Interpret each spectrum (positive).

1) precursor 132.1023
86.0602/17 "C4H8NO+ (C2H6O lost)"
88.0760/34 "C4H10NO+ (C2H4O lost)"
90.0553/100 "C3H8NO2+ (C3H6 lost)"
103.8816/15
120.0968/16
Which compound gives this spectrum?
Composition C6H14NO2+; not identified further. It comes off at 638 s. CE 40.

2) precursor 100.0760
58.0291/4 "C2H4NO+ (C3H6 lost)"
72.0446/11 "C3H6NO+ (C2H4 lost)"
100.0759/100 "precursor"
Which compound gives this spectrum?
Composition C5H10NO+; not identified further. It comes off at 644 s. CE 40.

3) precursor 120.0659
56.0499/78 "C3H6N+ (CH2O2 + H2O lost)"
74.0601/100 "C3H8NO+ (CH2O2 lost)"
What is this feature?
C4H10NO3+; most likely C4H9NO3 as [M+H]+. No structure assigned. It comes off at 636 s. CE 40.
Ranked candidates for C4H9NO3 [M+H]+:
  threonine, CC(O)C(N)C(=O)O 16%
  2-(ethylamino)-2-hydroxyacetic acid, CCNC(O)C(=O)O 10%
  ethyl 2-amino-2-hydroxyacetate, CCOC(=O)C(N)O 8%
  2-amino-2-hydroxybutanoic acid, CCC(N)(O)C(=O)O 5%
  none of these 61%

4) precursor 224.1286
58.0655/9 "C3H8N+ (C9H10O3 lost)"
60.0812/5 "C3H10N+ (C9H8O3 lost)"
77.0389/2 "C6H5+ (C6H13NO3 lost)"
79.0544/16 "C6H7+ (C6H11NO3 lost)"
91.0544/12 "C7H7+ (C5H11NO3 lost)"
93.0702/53 "C7H9+ (C5H9NO3 lost)"
95.0494/3 "C6H7O+ (C6H11NO2 lost)"
119.0493/6 "C8H7O+ (C4H11NO2 lost)"
121.0651/21 "C8H9O+ (C4H9NO2 lost)"
150.0276/4
165.0550/35 "C9H9O3+ (C3H9N lost)"
224.1285/100 "precursor"
Annotation?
Composition C12H18NO3+; not identified further. It comes off at 642 s. CE 40.
Ranked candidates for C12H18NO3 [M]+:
  tyrosine betaine, C[N+](C)(C)C(Cc1ccc(O)cc1)C(=O)O 10%
  C[N+](C)(C)CC(OC(=O)O)c1ccccc1 (in silico) 5%
  none of these 85%

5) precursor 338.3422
55.0546/12 "C4H7+"
57.0704/17 "C4H9+"
69.0702/29 "C5H9+"
70.0653/28 "C4H8N+"
71.0687/10
81.0702/10 "C6H9+"
83.0858/25 "C6H11+"
95.0856/16 "C7H11+"
97.1015/23 "C7H13+"
100.0757/16 "C5H10NO+"
114.0918/26 "C6H12NO+"
114.1027/12
115.0951/11
173.1403/13
174.1441/20
218.1339/17
228.7414/10
296.9118/21
303.3051/16 "C22H39+ (H2O + NH3 lost)"
314.9261/17
321.3160/19 "C22H41O+ (NH3 lost)"
338.3427/100 "precursor"
Which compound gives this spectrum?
Composition C22H44NO+; not identified further. It comes off at 634 s. CE 40.

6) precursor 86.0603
55.0181/3 "C3H3O+ (CH5N lost)"
57.0338/5 "C3H5O+ (CH3N lost)"
58.0655/5 "C3H8N+ (CO lost)"
69.0335/5 "C4H5O+ (NH3 lost)"
71.0731/4
86.0603/100 "precursor"
Identity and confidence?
C4H8NO+; most likely C4H7NO as [M+H]+. No structure assigned. It comes off at 644 s. CE 40.

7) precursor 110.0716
83.0604/48 "C4H7N2+ (HCN lost)"
93.0447/19 "C5H5N2+ (NH3 lost)"
110.0715/100 "precursor"
Identity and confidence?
C5H8N3+; most likely C5H7N3 as [M+H]+. No structure assigned. It comes off at 637 s. CE 40.

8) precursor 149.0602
65.0388/40 "C5H5+ (C4H4O2 lost)"
93.0338/18 "C6H5O+ (C3H4O lost)"
111.0438/10 "C6H7O2+ (C3H2 lost)"
121.0286/100 "C7H5O2+ (C2H4 lost)"
121.0397/35
149.0600/6 "precursor"
Best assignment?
Composition C9H9O2+; not identified further. It comes off at 640 s. CE 40.
Ranked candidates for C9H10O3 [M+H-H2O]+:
  Ethyl salicylate, CCOC(=O)c1ccccc1O 20%
  2-Ethoxybenzoic acid, CCOc1ccccc1C(=O)O 3%
  none of these 77%

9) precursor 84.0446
56.0498/25 "C3H6N+ (CO lost)"
64.0484/3
84.0446/100 "precursor"
Best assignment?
Composition C4H6NO+; not identified further. May be an in-source fragment. It comes off at 641 s. CE 40.

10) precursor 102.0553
56.0498/34 "C3H6N+ (CH2O2 lost)"
58.0654/38 "C3H8N+ (CO2 lost)"
60.0446/46 "C2H6NO+ (C2H2O lost)"
60.0811/41
74.0601/30 "C3H8NO+ (CO lost)"
74.0965/41
85.0278/20 "C4H5O2+ (NH3 lost)"
102.0552/100 "precursor"
Identity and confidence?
Composition C4H8NO2+; not identified further. It comes off at 634 s. CE 40.

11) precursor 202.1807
57.0702/3
62.0605/16 "C2H8NO+ (C9H16O lost)"
81.0698/3 "C6H9+ (C5H15NO2 lost)"
85.0650/7 "C5H9O+ (C6H15NO lost)"
102.0917/51 "C5H12NO+ (C6H12O lost)"
123.1165/4 "C9H15+ (C2H9NO2 lost)"
172.0755/3
179.9919/6
184.0970/5
202.1805/100 "precursor"
What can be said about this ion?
Level 2: 4-Hydroxy-1-(2-hydroxyethyl)-2,2,6,6-tetramethylpiperidine | C11H23NO2 | [M+H]+ | CC1(C)CC(O)CC(C)(C)N1CCO. It comes off at 637 s. CE 40.

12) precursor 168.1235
71.0859/6 "C5H11+ (CH7NO4 lost)"
89.0600/100 "C4H9O2+ (C2H9NO2 lost)"
95.0608/6
98.0601/25
107.0707/5 "C4H11O3+ (C2H7NO lost)"
123.0110/18
124.0870/4
133.0861/7 "C6H13O3+ (H2O + NH3 lost)"
150.0555/10
151.0970/50 "C6H15O4+ (NH3 lost)"
What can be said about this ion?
Composition C6H18NO4+; not identified further. Likely class: Organooxygen compounds. It comes off at 639 s. CE 40.

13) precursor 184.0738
60.0810/11 "C3H10N+ (C2H5O4P lost)"
71.0734/4
86.0966/64 "C5H12N+ (H3PO4 lost)"
98.9841/10 "H4O4P+ (C5H11N lost)"
104.1076/4 "C5H14NO+ (HPO3 lost)"
113.1073/4
125.0001/55 "C2H6O4P+ (C3H9N lost)"
138.0922/4
142.9487/5
158.0523/3
184.0739/100 "precursor"
Best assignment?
Composition C5H15NO4P+; not identified further. It comes off at 642 s. CE 40.

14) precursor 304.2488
69.0701/76 "C5H9+"
91.0546/28 "C7H7+"
111.1172/100 "C8H15+ (C8H19NO4 lost)"
199.1698/47 "C12H23O2+ (C4H11NO2 lost)"
278.7863/11
Best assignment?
Composition C16H34NO4+; not identified further. It comes off at 634 s. CE 40.

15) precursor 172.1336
55.0546/6 "C4H7+ (C5H11NO2 lost)"
59.0496/4 "C3H7O+ (C6H11NO lost)"
67.0545/62 "C5H7+ (C4H11NO2 lost)"
81.0701/11 "C6H9+ (C3H9NO2 lost)"
83.0857/6 "C6H11+ (C3H7NO2 lost)"
95.0859/8 "C7H11+ (C2H7NO2 lost)"
109.1015/100 "C8H13+ (CH5NO2 lost)"
119.0859/8 "C9H11+ (2 H2O + NH3 lost)"
125.1080/5
126.0923/7
126.1113/25
137.0971/5 "C9H13O+ (H2O + NH3 lost)"
155.1071/20 "C9H15O2+ (NH3 lost)"
Which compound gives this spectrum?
Composition C9H18NO2+; not identified further. It comes off at 643 s. CE 40.

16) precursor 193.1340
56.0498/6 "C3H6N+ (C8H11NO lost)"
71.0732/5
72.0810/60 "C4H10N+ (C7H7NO lost)"
82.0654/6 "C5H8N+ (C6H9NO lost)"
97.0890/18
107.0860/6 "C8H11+ (C3H6N2O lost)"
110.0602/14 "C6H8NO+ (C5H9N lost)"
115.9646/5
123.0115/21
124.1124/13 "C8H14N+ (C3H3NO lost)"
125.0837/10
133.1015/5 "C10H13+ (CH4N2O lost)"
135.0440/8
147.0809/6 "C10H11O+ (CH6N2 lost)"
148.1123/13 "C10H14N+ (CH3NO lost)"
149.0965/6 "C10H13O+ (CH4N2 lost)"
158.9611/14
165.1393/65 "C10H17N2+ (CO lost)"
166.1233/4 "C10H16NO+ (HCN lost)"
176.1080/6 "C11H14NO+ (NH3 lost)"
176.9729/28
193.1343/100 "precursor"
Which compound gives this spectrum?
Composition C11H17N2O+; not identified further. It comes off at 638 s. CE 40.

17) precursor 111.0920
55.0546/4 "C4H7+ (C2H4N2 lost)"
67.0188/2
69.0700/5 "C5H9+ (CH2N2 lost)"
70.0402/6
70.0655/18 "C4H8N+ (C2H3N lost)"
72.0538/2
82.0527/6
83.0604/10 "C4H7N2+ (C2H4 lost)"
88.0044/3
111.0919/100 "precursor"
Annotation?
Composition C6H11N2+; not identified further. It comes off at 642 s. CE 40.

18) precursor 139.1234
70.0654/1 "C4H8N+ (C4H7N lost)"
98.0966/7 "C6H12N+ (C2H3N lost)"
110.0843/1
111.0922/9 "C6H11N2+ (C2H4 lost)"
121.0399/2
139.1234/100 "precursor"
Annotation?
Composition C8H15N2+; not identified further. It comes off at 635 s. CE 40.

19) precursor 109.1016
53.0390/5 "C4H5+ (C4H8 lost)"
55.0546/7 "C4H7+ (C4H6 lost)"
67.0545/71 "C5H7+ (C3H6 lost)"
81.0334/12
81.0701/28 "C6H9+ (C2H4 lost)"
109.1016/100 "precursor"
What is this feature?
Composition C8H13+; not identified further. It comes off at 645 s. CE 40.

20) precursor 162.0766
84.0447/27 "C4H6NO+ (C2H6O3 lost)"
85.0285/43 "C4H5O2+ (C2H7NO2 lost)"
86.1158/18
97.0288/52 "C5H5O2+ (CH7NO2 lost)"
98.0603/62 "C5H8NO+ (CH2O2 + H2O lost)"
102.0917/19
103.0391/44 "C4H7O3+ (C2H5NO lost)"
105.0339/81
115.0396/24 "C5H7O3+ (CH5NO lost)"
116.0712/30 "C5H10NO2+ (CH2O2 lost)"
144.0659/100 "C6H10NO3+ (H2O lost)"
156.9756/22
162.0763/73 "precursor"
Best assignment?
Composition C6H12NO4+; not identified further. It comes off at 634 s. CE 40.

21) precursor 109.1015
55.0545/7 "C4H7+ (C4H6 lost)"
67.0545/84 "C5H7+ (C3H6 lost)"
81.0700/30 "C6H9+ (C2H4 lost)"
107.0861/6
109.1015/100 "precursor"
Identity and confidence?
Composition C8H13+; not identified further. It comes off at 634 s. CE 40.

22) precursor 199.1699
50.9544/7
53.0107/7
55.0547/12 "C4H7+ (C8H16O2 lost)"
69.0701/100 "C5H9+ (C7H14O2 lost)"
74.0964/12
75.9355/15
81.0701/8 "C6H9+ (C6H14O2 lost)"
83.0860/10 "C6H11+ (C6H12O2 lost)"
98.0424/7
109.8538/7
111.0441/17
111.1171/68 "C8H15+ (C4H8O2 lost)"
116.9625/30
134.9733/17
135.0921/7
156.0269/17
180.9439/15
Which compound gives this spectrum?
Composition C12H23O2+; not identified further. May be an in-source fragment. It comes off at 635 s. CE 40.

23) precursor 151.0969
81.0702/6
89.0600/100 "C4H9O2+ (C2H6O2 lost)"
93.0702/8
95.0857/8
105.0703/4
107.0857/6
109.1016/7
123.0816/5
What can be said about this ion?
C6H15O4+; most likely C6H14O4 as [M+H]+. No structure assigned. It comes off at 636 s. CE 40.
Ranked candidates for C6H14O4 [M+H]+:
  Triethylene glycol, OCCOCCOCCO 51%
  none of these 49%

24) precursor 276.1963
57.0702/15 "C4H9+"
84.0446/61 "C4H6NO+ (C13H20O lost)"
84.0811/8 "C5H10N+ (C12H16O2 lost)"
102.0551/14 "C4H8NO2+ (C13H18 lost)"
130.0502/34
147.0769/5
147.1140/4
148.0607/44
161.0964/9 "C11H13O+ (C6H13NO lost)"
168.0662/5
177.1283/10 "C12H17O+ (C5H9NO lost)"
178.1228/8 "C11H16NO+ (C6H10O lost)"
203.1072/5 "C13H15O2+ (C4H11N lost)"
217.1590/8 "C15H21O+ (C2H5NO lost)"
233.1910/12 "C16H25O+ (HNCO lost)"
234.1859/100 "C15H24NO+ (C2H2O lost)"
260.0782/5
276.1962/33 "precursor"
What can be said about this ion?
Composition C17H26NO2+; not identified further. It comes off at 643 s. CE 40.

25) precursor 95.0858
55.0548/21 "C4H7+ (C3H4 lost)"
63.9639/12
67.0369/11
67.0544/69 "C5H7+ (C2H4 lost)"
68.0498/42
93.0701/20
95.0856/100 "precursor"
What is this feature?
Composition C7H11+; not identified further. May be an in-source fragment. It comes off at 639 s. CE 40.

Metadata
Mass spectrometer: Thermo Q Exactive HF-X Orbitrap
Preparation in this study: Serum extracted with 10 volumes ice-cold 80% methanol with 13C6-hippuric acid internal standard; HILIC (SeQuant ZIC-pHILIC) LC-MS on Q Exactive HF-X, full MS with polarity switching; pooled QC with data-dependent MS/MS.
Method: positive ion data-dependent MS/MS
Run type: pooled QC
Sample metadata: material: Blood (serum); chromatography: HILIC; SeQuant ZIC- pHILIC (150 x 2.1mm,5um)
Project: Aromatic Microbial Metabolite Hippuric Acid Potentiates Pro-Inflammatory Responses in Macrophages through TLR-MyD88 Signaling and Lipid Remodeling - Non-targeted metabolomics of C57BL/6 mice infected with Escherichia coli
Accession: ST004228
